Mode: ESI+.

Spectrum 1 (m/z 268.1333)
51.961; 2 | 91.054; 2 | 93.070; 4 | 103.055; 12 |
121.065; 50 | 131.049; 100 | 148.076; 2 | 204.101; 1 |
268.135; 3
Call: The ion is C17H18NO2+. Likely class: Cinnamic acids and derivatives. Estimated probability 1.00. Observed at 4.0 min.
Assigned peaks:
- 268.135 = precursor
- 131.049 = C9H7O+
- 121.065 = C8H9O+
- 103.055 = C8H7+
- 93.070 = C7H9+

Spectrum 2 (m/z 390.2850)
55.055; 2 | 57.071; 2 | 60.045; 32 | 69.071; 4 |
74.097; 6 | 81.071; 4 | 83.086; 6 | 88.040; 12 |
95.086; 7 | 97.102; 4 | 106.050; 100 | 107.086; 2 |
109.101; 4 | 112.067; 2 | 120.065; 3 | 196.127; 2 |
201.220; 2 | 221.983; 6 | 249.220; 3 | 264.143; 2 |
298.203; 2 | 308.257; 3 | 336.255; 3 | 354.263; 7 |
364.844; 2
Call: C20H40NO6+; most likely C20H39NO6 as [M+H]+. No structure assigned. Estimated probability 0.95. Observed at 4.1 min.
Assigned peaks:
- 106.050 = C3H8NO3+
- 95.086 = C7H11+
- 88.040 = C3H6NO2+
- 83.086 = C6H11+
- 74.097 = C4H12N+
- 69.071 = C5H9+
- 60.045 = C2H6NO+

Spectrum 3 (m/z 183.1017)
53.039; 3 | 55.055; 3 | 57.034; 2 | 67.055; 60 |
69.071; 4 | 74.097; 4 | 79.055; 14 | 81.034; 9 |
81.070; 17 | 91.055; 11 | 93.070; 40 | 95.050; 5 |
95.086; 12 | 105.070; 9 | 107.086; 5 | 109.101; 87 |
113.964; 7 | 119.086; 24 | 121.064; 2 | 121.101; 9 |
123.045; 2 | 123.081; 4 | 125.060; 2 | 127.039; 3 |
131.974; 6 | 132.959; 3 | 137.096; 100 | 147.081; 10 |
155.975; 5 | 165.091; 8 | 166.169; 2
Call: Level 3: related to the [M+H-H2O]+ ion of Azelaic acid, O=C(O)CCCCCCCC(=O)O, with +C (+12.0000 Da). 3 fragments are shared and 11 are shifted. That gives C10H15O3+. The link is tentative. Observed at 4.1 min.
Assigned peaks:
- 147.081 = C10H11O+
- 137.096 = C9H13O+
- 123.081 = C8H11O+
- 119.086 = C9H11+
- 109.101 = C8H13+
- 107.086 = C8H11+
- 105.070 = C8H9+
- 95.086 = C7H11+
- 95.050 = C6H7O+
- 93.070 = C7H9+
- 91.055 = C7H7+
- 81.070 = C6H9+
- 81.034 = C5H5O+
- 79.055 = C6H7+
- 69.071 = C5H9+
- 67.055 = C5H7+
- 57.034 = C3H5O+
- 55.055 = C4H7+
- 53.039 = C4H5+

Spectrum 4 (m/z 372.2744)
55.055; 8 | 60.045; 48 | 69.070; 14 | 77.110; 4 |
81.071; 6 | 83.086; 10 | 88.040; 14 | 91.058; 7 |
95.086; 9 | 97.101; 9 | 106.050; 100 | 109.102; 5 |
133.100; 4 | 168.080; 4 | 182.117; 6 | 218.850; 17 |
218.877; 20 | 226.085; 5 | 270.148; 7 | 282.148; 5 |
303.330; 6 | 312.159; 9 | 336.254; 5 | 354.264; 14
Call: The ion is C20H38NO5+. Estimated probability 1.00. Observed at 4.1 min.
Assigned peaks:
- 354.264 = C20H36NO4+
- 336.254 = C20H34NO3+
- 133.100 = C10H13+
- 109.102 = C8H13+
- 106.050 = C3H8NO3+
- 97.101 = C7H13+
- 95.086 = C7H11+
- 88.040 = C3H6NO2+
- 83.086 = C6H11+
- 81.071 = C6H9+
- 69.070 = C5H9+
- 60.045 = C2H6NO+
- 55.055 = C4H7+

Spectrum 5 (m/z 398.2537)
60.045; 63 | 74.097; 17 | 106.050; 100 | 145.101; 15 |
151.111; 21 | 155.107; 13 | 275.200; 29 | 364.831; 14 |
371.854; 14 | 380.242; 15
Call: C21H36NO6+; most likely C21H35NO6 as [M+H]+. No structure assigned. Estimated probability 0.92. Observed at 4.2 min.
Assigned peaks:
- 155.107 = C9H15O2+
- 151.111 = C10H15O+
- 145.101 = C11H13+
- 106.050 = C3H8NO3+
- 74.097 = C4H12N+
- 60.045 = C2H6NO+

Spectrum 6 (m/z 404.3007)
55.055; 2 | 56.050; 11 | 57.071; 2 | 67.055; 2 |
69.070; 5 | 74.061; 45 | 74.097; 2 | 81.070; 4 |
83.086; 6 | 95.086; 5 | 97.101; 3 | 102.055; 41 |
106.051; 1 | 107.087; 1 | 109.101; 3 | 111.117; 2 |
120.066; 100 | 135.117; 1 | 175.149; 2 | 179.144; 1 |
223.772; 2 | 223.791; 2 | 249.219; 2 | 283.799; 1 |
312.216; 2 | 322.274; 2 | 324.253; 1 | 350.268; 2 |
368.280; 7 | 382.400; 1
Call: C21H42NO6+; most likely C21H41NO6 as [M+H]+. No structure assigned. Estimated probability 0.97. Observed at 4.3 min.
Assigned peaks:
- 368.280 = C21H38NO4+
- 120.066 = C4H10NO3+
- 102.055 = C4H8NO2+
- 95.086 = C7H11+
- 83.086 = C6H11+
- 74.061 = C3H8NO+
- 69.070 = C5H9+
- 56.050 = C3H6N+

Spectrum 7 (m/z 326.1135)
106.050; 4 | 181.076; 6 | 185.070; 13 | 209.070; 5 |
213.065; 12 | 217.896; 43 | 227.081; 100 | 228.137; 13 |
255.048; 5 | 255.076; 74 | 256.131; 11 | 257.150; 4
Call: C17H16N3O4+; most likely C17H15N3O4 as [M+H]+. No structure assigned. Likely class: Harmala alkaloids. Estimated probability 0.97. Observed at 4.3 min.
Assigned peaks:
- 255.076 = C14H11N2O3+
- 227.081 = C13H11N2O2+
- 209.070 = C13H9N2O+
- 185.070 = C11H9N2O+
- 181.076 = C12H9N2+
Candidates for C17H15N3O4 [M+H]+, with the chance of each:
- CC(=O)c1nc(C(=O)NC(C)C(=O)O)cc2c1[nH]c1ccccc12 (in silico), p=0.21
- something else, p=0.79

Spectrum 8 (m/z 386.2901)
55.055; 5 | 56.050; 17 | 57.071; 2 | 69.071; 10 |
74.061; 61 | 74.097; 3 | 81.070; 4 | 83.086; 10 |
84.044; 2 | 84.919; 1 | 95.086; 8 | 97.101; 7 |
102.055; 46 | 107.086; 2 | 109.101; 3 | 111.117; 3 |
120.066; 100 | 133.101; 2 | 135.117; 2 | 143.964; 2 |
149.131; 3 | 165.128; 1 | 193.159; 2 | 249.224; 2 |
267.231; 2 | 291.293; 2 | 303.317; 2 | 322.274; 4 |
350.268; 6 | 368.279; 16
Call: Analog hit: 3-hydroxyhexadecanoyl threonine | CCCCCCCCCCCCCC(O)CC(=O)NC(C(=O)O)C(C)O | [M+H]+ | delta +12.0000 | +C. 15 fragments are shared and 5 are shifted. Ion C21H40NO5+, neutral C21H39NO5. Observed at 4.3 min.
Assigned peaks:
- 368.279 = C21H38NO4+
- 322.274 = C20H36NO2+
- 135.117 = C10H15+
- 133.101 = C10H13+
- 120.066 = C4H10NO3+
- 111.117 = C8H15+
- 109.101 = C8H13+
- 107.086 = C8H11+
- 102.055 = C4H8NO2+
- 97.101 = C7H13+
- 95.086 = C7H11+
- 84.044 = C4H6NO+
- 83.086 = C6H11+
- 81.070 = C6H9+
- 74.061 = C3H8NO+
- 69.071 = C5H9+
- 57.071 = C4H9+
- 56.050 = C3H6N+
- 55.055 = C4H7+

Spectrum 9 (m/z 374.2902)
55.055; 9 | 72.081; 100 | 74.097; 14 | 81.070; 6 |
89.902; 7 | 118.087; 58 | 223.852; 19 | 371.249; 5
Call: The ion is C20H40NO5+. Likely class: Carboxylic acids and derivatives. Estimated probability 0.94. Observed at 4.3 min.
Assigned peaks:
- 118.087 = C5H12NO2+
- 81.070 = C6H9+
- 74.097 = C4H12N+
- 72.081 = C4H10N+
- 55.055 = C4H7+

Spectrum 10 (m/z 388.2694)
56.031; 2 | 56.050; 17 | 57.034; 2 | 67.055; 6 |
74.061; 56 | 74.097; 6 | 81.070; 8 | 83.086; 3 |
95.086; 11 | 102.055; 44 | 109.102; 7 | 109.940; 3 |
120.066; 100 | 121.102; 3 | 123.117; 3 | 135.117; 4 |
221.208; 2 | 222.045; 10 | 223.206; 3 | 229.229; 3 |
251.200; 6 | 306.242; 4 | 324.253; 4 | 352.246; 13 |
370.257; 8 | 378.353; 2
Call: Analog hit: FA 15:1 amide of threonine | [M+H]+ | delta +46.0055 | +CH2O2. (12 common, 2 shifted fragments) So [M+H]+ of C20H37NO6. The scaffold is a hypothesis. Observed at 4.4 min.
Assigned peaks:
- 324.253 = C19H34NO3+
- 135.117 = C10H15+
- 123.117 = C9H15+
- 121.102 = C9H13+
- 120.066 = C4H10NO3+
- 109.102 = C8H13+
- 102.055 = C4H8NO2+
- 95.086 = C7H11+
- 83.086 = C6H11+
- 81.070 = C6H9+
- 74.061 = C3H8NO+
- 67.055 = C5H7+
- 57.034 = C3H5O+
- 56.050 = C3H6N+

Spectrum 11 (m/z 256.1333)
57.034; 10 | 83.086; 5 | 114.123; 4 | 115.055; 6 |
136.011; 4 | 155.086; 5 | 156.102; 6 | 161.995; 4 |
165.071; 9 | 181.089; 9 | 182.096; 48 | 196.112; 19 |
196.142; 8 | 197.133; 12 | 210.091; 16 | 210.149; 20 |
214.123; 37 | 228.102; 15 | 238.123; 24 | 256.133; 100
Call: The ion is C16H18NO2+. Estimated probability 0.99. Observed at 4.4 min.
Assigned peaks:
- 256.133 = precursor
- 238.123 = C16H16NO+
- 228.102 = C14H14NO2+
- 214.123 = C14H16NO+
- 210.091 = C14H12NO+
- 197.133 = C15H17+
- 196.112 = C14H14N+
- 182.096 = C13H12N+
- 181.089 = C13H11N+•
- 165.071 = C13H9+
- 156.102 = C8H14NO2+
- 155.086 = C12H11+
- 115.055 = C9H7+
- 83.086 = C6H11+
- 57.034 = C3H5O+

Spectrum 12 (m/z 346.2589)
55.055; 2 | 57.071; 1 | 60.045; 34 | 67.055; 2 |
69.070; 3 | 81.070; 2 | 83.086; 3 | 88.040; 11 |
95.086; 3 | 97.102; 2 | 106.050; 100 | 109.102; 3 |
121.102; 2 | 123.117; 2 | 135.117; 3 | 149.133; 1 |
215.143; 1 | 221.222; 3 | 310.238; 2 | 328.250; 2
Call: C18H36NO5+; most likely C18H35NO5 as [M+H]+. No structure assigned. Likely class: Carboxylic acids and derivatives. Estimated probability 0.96. Observed at 4.4 min.
Assigned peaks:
- 106.050 = C3H8NO3+
- 88.040 = C3H6NO2+
- 60.045 = C2H6NO+

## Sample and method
Listed for the study as a whole: Botrytis cinerea, Bacillus subtilis
Acquired on: Q Exactive HF
Study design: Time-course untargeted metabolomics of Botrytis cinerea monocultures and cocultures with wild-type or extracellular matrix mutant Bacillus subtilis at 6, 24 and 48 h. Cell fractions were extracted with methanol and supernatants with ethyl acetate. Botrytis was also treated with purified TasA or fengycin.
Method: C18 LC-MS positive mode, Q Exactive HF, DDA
Study: Botrytis-Bacillus - Interaction
Keywords: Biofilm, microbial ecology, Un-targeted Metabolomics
